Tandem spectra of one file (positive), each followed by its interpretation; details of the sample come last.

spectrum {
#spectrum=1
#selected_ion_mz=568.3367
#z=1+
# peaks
• 60.0815 = 2
• 71.0736 = 1
• 86.0970 = 20 "C5H12N+"
• 104.1073 = 100 "C5H14NO+"
• 105.1107 = 2
• 146.9818 = 34 "C2H5NaO4P+"
• 363.2892 = 9
• 385.2715 = 4
• 465.2382 = 3
• 509.2641 = 97 "C25H43NaO7P+ loss of C3H9N"
• 510.2676 = 12
• 568.3433 = 1 "C28H52NNaO7P+ (precursor)"
}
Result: Likely formula C28H52NO7P ([M+Na]+, ion C28H52NNaO7P+). Likely class: Glycerophospholipids. Eluted at 24.7 min.

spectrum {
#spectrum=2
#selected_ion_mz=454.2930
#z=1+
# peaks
• 57.0342 = 3
• 57.0706 = 8 "C4H9+"
• 59.0500 = 6 "C3H7O+"
• 62.0608 = 12 "C2H8NO+"
• 69.0706 = 4
• 71.0861 = 7 "C5H11+"
• 81.0704 = 5 "C6H9+"
• 83.0861 = 4
• 85.1016 = 4 "C6H13+"
• 87.0444 = 3
• 89.0601 = 3
• 95.0860 = 6 "C7H11+"
• 97.1016 = 3
• 101.0599 = 4 "C5H9O2+"
• 109.1017 = 4 "C8H13+"
• 123.1171 = 3
• 129.0524 = 3
• 155.0102 = 4 "C3H8O5P+"
• 218.0767 = 2
• 227.0813 = 18
• 239.2368 = 3
• 257.2478 = 3
• 282.2787 = 4
• 311.2573 = 4
• 312.2615 = 21
• 313.2734 = 100 "C19H37O3+"
• 314.2770 = 12
• 353.1720 = 4 "C15H30O7P+"
}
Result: Fragments are those of a lysophosphatidylethanolamine. Mass fits LPE 16:0, C21H44NO7P, as [M+H]+. The spectrum gives chain length, not branching or attachment site. Eluted at 24.9 min.

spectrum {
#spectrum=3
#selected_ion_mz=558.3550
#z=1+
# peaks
• 59.0499 = 6 "C3H7O+"
• 60.0815 = 3
• 86.0969 = 11 "C5H12N+"
• 104.1073 = 73 "C5H14NO+"
• 105.1104 = 1
• 117.0913 = 2
• 124.9998 = 3
• 129.0524 = 1
• 181.0259 = 1
• 184.0733 = 100 "C5H15NO4P+"
• 185.0772 = 2
• 258.1110 = 2
• 540.3451 = 4 "C29H51NO6P+ loss of H2O"
• 558.3530 = 2 "C29H53NO7P+ (precursor)"
}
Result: lysophosphatidylcholine; LPC 21:4; C29H52NO7P; [M+H]+. Eluted at 24.9 min.

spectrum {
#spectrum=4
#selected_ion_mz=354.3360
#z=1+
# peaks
• 55.0550 = 2 "C4H7+"
• 56.0503 = 6 "C3H6N+"
• 57.0706 = 2 "C4H9+"
• 58.0293 = 2 "C2H4NO+"
• 60.0449 = 1 "C2H6NO+"
• 67.0548 = 4 "C5H7+"
• 69.0704 = 4 "C5H9+"
• 79.0547 = 1 "C6H7+"
• 81.0704 = 5 "C6H9+"
• 82.0658 = 2 "C5H8N+"
• 83.0860 = 4 "C6H11+"
• 93.0704 = 2 "C7H9+"
• 95.0860 = 6 "C7H11+"
• 97.1015 = 4 "C7H13+"
• 107.0857 = 2 "C8H11+"
• 109.1013 = 4 "C8H13+"
• 111.1173 = 1 "C8H15+"
• 121.1015 = 2 "C9H13+"
• 123.1169 = 2 "C9H15+"
• 135.1167 = 1 "C10H15+"
• 149.1324 = 1 "C11H17+"
• 306.3151 = 16 "C21H40N+ loss of CH4O2"
• 307.3188 = 1
• 318.3150 = 12 "C22H40N+ loss of 2 H2O"
• 336.3258 = 100 "C22H42NO+ loss of H2O"
• 337.3288 = 9
}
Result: Level 3: related to SPB 17:1;O2, with +C5H8 (+68.0626 Da). 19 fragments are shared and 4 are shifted. Formula C22H43NO2, [M+H]+. Treat the relationship as a lead only. Eluted at 23.4 min.

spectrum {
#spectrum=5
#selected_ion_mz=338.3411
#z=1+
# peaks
• 55.0549 = 2 "C4H7+"
• 56.0503 = 2 "C3H6N+"
• 57.0707 = 2 "C4H9+"
• 60.0451 = 23 "C2H6NO+"
• 67.0549 = 5 "C5H7+"
• 69.0705 = 5 "C5H9+"
• 70.0658 = 1 "C4H8N+"
• 71.0861 = 2 "C5H11+"
• 79.0550 = 1 "C6H7+"
• 81.0704 = 8 "C6H9+"
• 83.0860 = 5 "C6H11+"
• 85.1015 = 1
• 93.0703 = 2 "C7H9+"
• 95.0859 = 10 "C7H11+"
• 97.1015 = 4 "C7H13+"
• 104.1074 = 1 "C5H14NO+"
• 107.0858 = 1 "C8H11+"
• 109.1015 = 5 "C8H13+"
• 111.1171 = 1 "C8H15+"
• 121.1011 = 2 "C9H13+"
• 123.1170 = 2 "C9H15+"
• 135.1166 = 2 "C10H15+"
• 149.1325 = 1
• 263.9969 = 3
• 294.3154 = 1 "C20H40N+ loss of C2H4O"
• 308.3310 = 6 "C21H42N+ loss of CH2O"
• 320.3308 = 9 "C22H42N+ loss of H2O"
• 338.3412 = 100 "C22H44NO+ (precursor)"
}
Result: The ion is C22H44NO+. Eluted at 24.3 min.

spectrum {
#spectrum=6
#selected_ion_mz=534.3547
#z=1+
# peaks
• 57.0705 = 1
• 60.0815 = 3
• 86.0970 = 10 "C5H12N+"
• 95.0860 = 3
• 104.1073 = 67 "C5H14NO+"
• 105.1109 = 1
• 124.9993 = 1
• 184.0733 = 100 "C5H15NO4P+"
• 185.0769 = 1
• 454.2602 = 1
• 455.2533 = 1
• 475.2757 = 1
• 516.3465 = 4 "C27H51NO6P+ loss of H2O"
}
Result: [M+H]+ of LPC 19:2, C27H52NO7P (rule-based lipid annotation). Double-bond position and branching are not determined. Eluted at 24.8 min.

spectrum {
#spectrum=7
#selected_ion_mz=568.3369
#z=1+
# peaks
• 57.0705 = 1
• 67.0118 = 3
• 67.0548 = 2
• 71.0860 = 1
• 81.0704 = 3
• 83.0858 = 2
• 86.0969 = 27 "C5H12N+"
• 93.0705 = 3
• 95.0860 = 3
• 104.1073 = 8 "C5H14NO+"
• 105.0702 = 1
• 107.0859 = 3
• 109.1015 = 2
• 121.1015 = 3
• 129.0548 = 2
• 135.1166 = 2
• 145.1012 = 1
• 146.9817 = 100 "C2H5NaO4P+"
• 164.9922 = 2
• 184.0734 = 2
• 205.1949 = 3
• 271.2412 = 3
• 363.2890 = 17
• 364.2928 = 2
• 385.2707 = 16 "C23H38NaO3+"
• 386.2747 = 2
• 509.2638 = 29 "C25H43NaO7P+ loss of C3H9N"
• 510.2670 = 3
}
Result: Lipid LPC 20:3 (C28H52NO7P, [M+Na]+); chains and positions are not fixed. Eluted at 24.2 min.

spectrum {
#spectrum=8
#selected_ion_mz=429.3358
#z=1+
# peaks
• 57.0706 = 12 "C4H9+"
• 69.0704 = 16 "C5H9+"
• 81.0704 = 20 "C6H9+"
• 95.0859 = 25 "C7H11+"
• 98.9845 = 17
• 107.0860 = 9 "C8H11+"
• 109.1014 = 26 "C8H13+"
• 121.1014 = 14 "C9H13+"
• 123.1168 = 13 "C9H15+"
• 137.1323 = 12 "C10H17+"
• 147.1170 = 11 "C11H15+"
• 149.1323 = 10 "C11H17+"
• 161.1325 = 10 "C12H17+"
• 173.1324 = 10 "C13H17+"
• 201.1636 = 37 "C15H21+"
• 204.9694 = 17
• 227.1788 = 12
• 241.1949 = 20 "C18H25+"
• 299.2626 = 11
• 311.2940 = 68 "C20H39O2+"
• 351.3044 = 20 "C26H39+ loss of C2H6O3"
• 359.0275 = 12
• 365.3203 = 100 "C27H41+ loss of CH2O2 + H2O"
• 366.3230 = 13
• 375.3047 = 14 "C28H39+ loss of 3 H2O"
• 393.3151 = 54 "C28H41O+ loss of 2 H2O"
• 394.3202 = 10
• 411.3246 = 23
}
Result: The ion is C28H45O3+. Eluted at 24.7 min.

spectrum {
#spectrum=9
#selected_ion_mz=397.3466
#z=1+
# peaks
• 57.0707 = 17 "C4H9+"
• 59.0499 = 22 "C3H7O+"
• 69.0706 = 100 "C5H9+"
• 81.0703 = 14 "C6H9+"
• 83.0861 = 14 "C6H11+"
• 89.0602 = 12
• 95.0860 = 25 "C7H11+"
• 104.1076 = 11
• 107.0861 = 15 "C8H11+"
• 109.1015 = 39 "C8H13+"
• 111.1171 = 47 "C8H15+"
• 121.1013 = 26 "C9H13+"
• 135.1168 = 15 "C10H15+"
• 147.1168 = 28 "C11H15+"
• 159.1168 = 14 "C12H15+"
• 161.0295 = 90
• 161.1325 = 28 "C12H17+"
• 173.1325 = 14 "C13H17+"
• 175.1487 = 13 "C13H19+"
• 201.1632 = 14
• 215.1795 = 15 "C16H23+"
• 257.2270 = 12 "C19H29+"
• 269.2264 = 29 "C20H29+"
• 287.2372 = 36 "C20H31O+"
• 295.2117 = 12
• 313.2222 = 26
• 331.2339 = 12
• 379.3359 = 16 "C28H43+ loss of H2O"
}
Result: The ion is C28H45O+. Likely class: Steroids and steroid derivatives. Eluted at 23.6 min.

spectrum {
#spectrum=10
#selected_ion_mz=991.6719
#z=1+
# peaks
• 86.0969 = 6 "C5H12N+"
• 104.1073 = 100 "C5H14NO+"
• 105.1106 = 3
• 184.0733 = 84 "C5H15NO4P+"
• 258.1108 = 1
• 262.0806 = 1
• 313.2742 = 1
• 478.3285 = 13 "C24H49NO6P+"
• 479.3302 = 1
• 496.3398 = 45 "C24H51NO7P+"
• 497.3431 = 5
• 515.8541 = 2
• 520.8333 = 2
• 522.8325 = 2
}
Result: The ion is C48H101N2O14P2+. Likely class: Glycerophospholipids. Eluted at 23.8 min.

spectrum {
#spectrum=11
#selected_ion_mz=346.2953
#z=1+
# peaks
• 57.0707 = 29 "C4H9+"
• 67.0550 = 9 "C5H7+"
• 69.0704 = 16 "C5H9+"
• 71.0862 = 23 "C5H11+"
• 81.0704 = 19 "C6H9+"
• 83.0861 = 19 "C6H11+"
• 85.1017 = 13 "C6H13+"
• 86.0969 = 18
• 95.0860 = 22 "C7H11+"
• 97.1016 = 10 "C7H13+"
• 104.1074 = 24
• 107.0858 = 8 "C8H11+"
• 109.1016 = 14 "C8H13+"
• 121.1014 = 20 "C9H13+"
• 123.1169 = 12 "C9H15+"
• 135.1169 = 19 "C10H15+"
• 207.9780 = 8
• 212.9787 = 17
• 213.9776 = 44
• 214.9772 = 22
• 219.2106 = 27 "C16H27+"
• 220.9865 = 9
• 237.2206 = 27
• 266.2477 = 12 "C17H32NO+ loss of C2H8O3"
• 270.8766 = 12
• 284.2583 = 100 "C17H34NO2+ loss of C2H6O2"
• 285.2614 = 39
• 311.2572 = 16
}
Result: The ion is C19H40NO4+. Likely class: Glycerolipids. Eluted at 23.7 min.

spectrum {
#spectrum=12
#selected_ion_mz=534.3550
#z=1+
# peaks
• 60.0813 = 1
• 86.0969 = 13 "C5H12N+"
• 104.1074 = 36 "C5H14NO+"
• 105.1106 = 1
• 124.9998 = 2
• 184.0734 = 100 "C5H15NO4P+"
• 185.0765 = 2
• 222.0242 = 2
• 475.2206 = 2
}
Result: Fragments are those of a lysophosphatidylcholine. Mass fits LPC 19:2, C27H52NO7P, as [M+H]+. Double-bond position and branching are not determined. Eluted at 23.7 min.

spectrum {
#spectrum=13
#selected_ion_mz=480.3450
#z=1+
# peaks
• 60.0816 = 3
• 83.0861 = 1
• 86.0970 = 10 "C5H12N+"
• 104.1073 = 100 "C5H14NO+"
• 105.1105 = 3
• 125.0000 = 5 "C2H6O4P+"
• 184.0734 = 15 "C5H15NO4P+"
• 480.3425 = 9 "C24H51NO6P+ (precursor)"
}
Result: The ion is C24H51NO6P+. Likely class: Glycerophospholipids. Eluted at 23.8 min.

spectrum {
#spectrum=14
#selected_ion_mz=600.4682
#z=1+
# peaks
• 57.0342 = 5 "C3H5O+"
• 57.0706 = 19 "C4H9+"
• 59.0499 = 71 "C3H7O+"
• 61.9835 = 2
• 63.0849 = 2
• 69.0702 = 3
• 71.0861 = 25 "C5H11+"
• 85.1016 = 16 "C6H13+"
• 86.0971 = 5
• 87.0448 = 11 "C4H7O2+"
• 89.0602 = 100 "C4H9O2+"
• 97.1016 = 4 "C7H13+"
• 101.0601 = 44 "C5H9O2+"
• 104.1074 = 14
• 117.0909 = 20 "C6H13O2+"
• 133.0860 = 49 "C6H13O3+"
• 177.1119 = 5 "C8H17O4+"
• 183.1741 = 3
• 249.0279 = 3
• 262.7895 = 2
• 361.1833 = 6
• 374.2216 = 3
• 411.2714 = 3
• 517.0433 = 11
}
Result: [M+NH4]+ of C30H62O10: Polidocanol, CCCCCCCCCCCCOCCOCCOCCOCCOCCOCCOCCOCCOCCO, or an isomer much like it. Likely class: Organooxygen compounds. Eluted at 23.3 min.
Structure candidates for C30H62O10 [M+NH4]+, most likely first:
- 39% Polidocanol, CCCCCCCCCCCCOCCOCCOCCOCCOCCOCCOCCOCCOCCO
- 34% CCCCCCCCCCOCC(C)OCC(C)OCCOCCOCCOCCOCCOCCOCCO
- 27% none of these

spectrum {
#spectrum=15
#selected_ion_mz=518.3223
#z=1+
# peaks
• 69.0705 = 1
• 81.0706 = 1
• 86.0970 = 22 "C5H12N+"
• 91.0579 = 3
• 104.1073 = 100 "C5H14NO+"
• 105.1108 = 3
• 146.9818 = 24 "C2H5NaO4P+"
• 167.0554 = 5
• 184.0734 = 29
• 222.9353 = 8
• 223.9477 = 6
• 225.9461 = 22
• 235.2055 = 1
• 243.9573 = 2
• 279.9739 = 4
• 281.9725 = 13
• 299.0615 = 12
• 303.1318 = 4
• 313.2737 = 13 "C19H37O3+"
• 344.9771 = 3
• 401.1083 = 4
• 455.1177 = 5
• 457.1344 = 7
• 459.2481 = 85 "C21H41NaO7P+ loss of C3H9N"
• 460.2513 = 9
• 473.1286 = 3
• 475.1449 = 6
• 500.4835 = 1
}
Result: Tentative: LPC 16:0 (C24H50NO7P, [M+Na]+). The spectrum gives chain length, not branching or attachment site. Compound class: lysophosphatidylcholine. Eluted at 23.6 min.

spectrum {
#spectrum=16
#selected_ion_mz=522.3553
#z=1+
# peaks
• 57.0707 = 9 "C4H9+"
• 67.0550 = 3
• 69.0705 = 4
• 71.0862 = 10 "C5H11+"
• 81.0704 = 6 "C6H9+"
• 83.0861 = 3
• 85.1017 = 6 "C6H13+"
• 86.0969 = 4
• 95.0859 = 9 "C7H11+"
• 97.1015 = 3
• 104.1073 = 4
• 109.1015 = 6 "C8H13+"
• 111.1169 = 2
• 123.1170 = 2
• 184.0733 = 100 "C5H15NO4P+"
• 185.0762 = 3
• 191.1790 = 2
• 291.1118 = 12
• 292.1133 = 12
• 293.1072 = 13
• 294.1299 = 3
• 295.1255 = 3
• 309.1224 = 5
• 310.1231 = 4
• 311.1176 = 5
• 329.1475 = 2
• 330.1508 = 3
• 331.1466 = 4
}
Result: lysophosphatidylcholine; LPC 18:1; C26H52NO7P; [M+H]+. Eluted at 24.9 min.

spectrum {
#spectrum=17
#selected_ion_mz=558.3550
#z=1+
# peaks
• 57.0343 = 1
• 59.0499 = 19 "C3H7O+"
• 86.0971 = 7 "C5H12N+"
• 89.0601 = 3
• 104.1074 = 5 "C5H14NO+"
• 117.0914 = 7 "C6H13O2+"
• 125.0002 = 2
• 175.1333 = 1
• 184.0734 = 100 "C5H15NO4P+"
• 185.0772 = 2
}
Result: Lipid: LPC 21:4 (C29H52NO7P, [M+H]+). Eluted at 23.3 min.

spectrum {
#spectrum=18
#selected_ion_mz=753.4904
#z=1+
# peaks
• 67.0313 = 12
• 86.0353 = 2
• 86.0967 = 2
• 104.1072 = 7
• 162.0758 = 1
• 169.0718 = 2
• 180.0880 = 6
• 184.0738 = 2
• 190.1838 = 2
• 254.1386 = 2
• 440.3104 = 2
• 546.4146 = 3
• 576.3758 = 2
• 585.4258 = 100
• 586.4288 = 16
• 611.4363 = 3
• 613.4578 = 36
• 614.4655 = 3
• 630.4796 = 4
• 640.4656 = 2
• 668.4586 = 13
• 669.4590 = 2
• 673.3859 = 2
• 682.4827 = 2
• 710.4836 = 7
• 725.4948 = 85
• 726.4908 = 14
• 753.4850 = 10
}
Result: No confident match or formula. Eluted at 25.0 min.

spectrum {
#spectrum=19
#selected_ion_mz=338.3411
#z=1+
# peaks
• 55.0550 = 2 "C4H7+"
• 56.0503 = 3 "C3H6N+"
• 57.0707 = 4 "C4H9+"
• 60.0452 = 21 "C2H6NO+"
• 67.0550 = 5 "C5H7+"
• 69.0706 = 5 "C5H9+"
• 70.0659 = 1 "C4H8N+"
• 71.0863 = 2 "C5H11+"
• 79.0549 = 1 "C6H7+"
• 81.0704 = 9 "C6H9+"
• 83.0860 = 5 "C6H11+"
• 85.1017 = 1 "C6H13+"
• 93.0702 = 2 "C7H9+"
• 95.0859 = 10 "C7H11+"
• 97.1015 = 4 "C7H13+"
• 107.0859 = 2 "C8H11+"
• 109.1015 = 6 "C8H13+"
• 111.1171 = 1 "C8H15+"
• 121.1014 = 3 "C9H13+"
• 123.1170 = 2 "C9H15+"
• 135.1170 = 2 "C10H15+"
• 137.1325 = 1 "C10H17+"
• 149.1325 = 1 "C11H17+"
• 294.3158 = 1
• 308.3310 = 6 "C21H42N+ loss of CH2O"
• 320.3308 = 8 "C22H42N+ loss of H2O"
• 321.3385 = 1
• 338.3414 = 100 "C22H44NO+ (precursor)"
}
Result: The ion is C22H44NO+. Eluted at 24.7 min.

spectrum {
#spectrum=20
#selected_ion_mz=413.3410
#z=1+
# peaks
• 69.0705 = 18 "C5H9+"
• 81.0704 = 17 "C6H9+"
• 95.0860 = 36 "C7H11+"
• 107.0858 = 13 "C8H11+"
• 109.1015 = 43 "C8H13+"
• 121.1012 = 15 "C9H13+"
• 123.1171 = 16 "C9H15+"
• 135.1169 = 11 "C10H15+"
• 137.1322 = 12 "C10H17+"
• 147.1167 = 12 "C11H15+"
• 149.1322 = 13 "C11H17+"
• 151.1480 = 9 "C11H19+"
• 161.1324 = 13 "C12H17+"
• 163.1482 = 9 "C12H19+"
• 173.1322 = 10 "C13H17+"
• 187.1479 = 8 "C14H19+"
• 201.1634 = 9 "C15H21+"
• 215.1788 = 9
• 221.1532 = 17 "C14H21O2+"
• 235.1693 = 13 "C15H23O2+"
• 249.1847 = 12 "C16H25O2+"
• 255.2104 = 9 "C19H27+"
• 269.2269 = 16 "C20H29+"
• 301.2157 = 11 "C20H29O2+"
• 303.2320 = 8 "C20H31O2+"
• 377.3195 = 22
• 395.3309 = 48 "C28H43O+ loss of H2O"
• 413.3410 = 100 "C28H45O2+ (precursor)"
}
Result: The ion is C28H45O2+. Eluted at 24.4 min.
Structure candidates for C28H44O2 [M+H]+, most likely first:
- 6% 1alpha-hydroxyvitamin D2, C=C1C(=CC=C2CCCC3(C)C2CCC3C(C)C=CC(C)C(C)C)CC(O)CC1O
- 6% 25-hydroxyvitamin D2, C=C1CCC(O)CC1=CC=C1CCCC2(C)C1CCC2C(C)C=CC(C)C(C)(C)O
- 5% zymosterol intermediate 1b, CC(C)=CCCC(C)C1CCC2C3=C(CCC21C)C1(C)CCC(O)C(C=O)C1CC3
- 3% C=C1CC(=C)C(O)CC1=CC=C1CCCC2(C)C1CCC2C(C)CCCC(C)(C)O
- 80% none of these

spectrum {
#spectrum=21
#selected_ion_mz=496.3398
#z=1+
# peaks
• 60.0815 = 2
• 86.0969 = 7 "C5H12N+"
• 89.0603 = 1
• 104.1073 = 72 "C5H14NO+"
• 105.1107 = 2
• 124.9999 = 2
• 184.0733 = 100 "C5H15NO4P+"
• 185.0770 = 3
• 258.1094 = 2
• 267.1620 = 1
• 285.1732 = 10
• 286.1766 = 2
• 303.1841 = 15
• 304.1866 = 3
• 313.2739 = 4
• 419.2549 = 1
• 465.0611 = 1
• 478.3291 = 6 "C24H49NO6P+ loss of H2O"
• 483.0742 = 2
• 496.3366 = 6 "C24H51NO7P+ (precursor)"
}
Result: lysophosphatidylcholine; LPC 16:0; C24H50NO7P; [M+H]+. The spectrum gives chain length, not branching or attachment site. Eluted at 25.0 min.

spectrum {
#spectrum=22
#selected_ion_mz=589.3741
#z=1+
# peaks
• 57.0707 = 2
• 59.0500 = 2
• 67.0551 = 2
• 69.0706 = 2
• 81.0704 = 11 "C6H9+"
• 85.0289 = 7 "C4H5O2+"
• 86.0971 = 5
• 95.0860 = 2
• 104.1073 = 48
• 105.1108 = 3
• 107.0858 = 10 "C8H11+"
• 109.1017 = 3
• 123.1175 = 2
• 127.0395 = 5 "C6H7O3+"
• 137.1330 = 7 "C10H17+"
• 149.0599 = 2
• 255.1757 = 2
• 287.2004 = 100 "C19H27O2+"
• 288.2040 = 7
• 293.9888 = 2
• 303.2334 = 2
• 361.1909 = 3
• 409.3094 = 19
• 410.3133 = 3
• 427.3210 = 35 "C28H43O3+"
• 428.3264 = 3
• 462.3316 = 5
• 571.3666 = 3
}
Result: Likely formula C34H52O8 ([M+H]+, ion C34H53O8+). Eluted at 23.5 min.

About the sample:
Source: Bathymodiolus azoricus
Instrument: Q Exactive
Preparation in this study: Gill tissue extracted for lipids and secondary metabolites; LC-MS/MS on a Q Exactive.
This injection: material: gill tissue
Data set: Bathymodiolus comp
Accession: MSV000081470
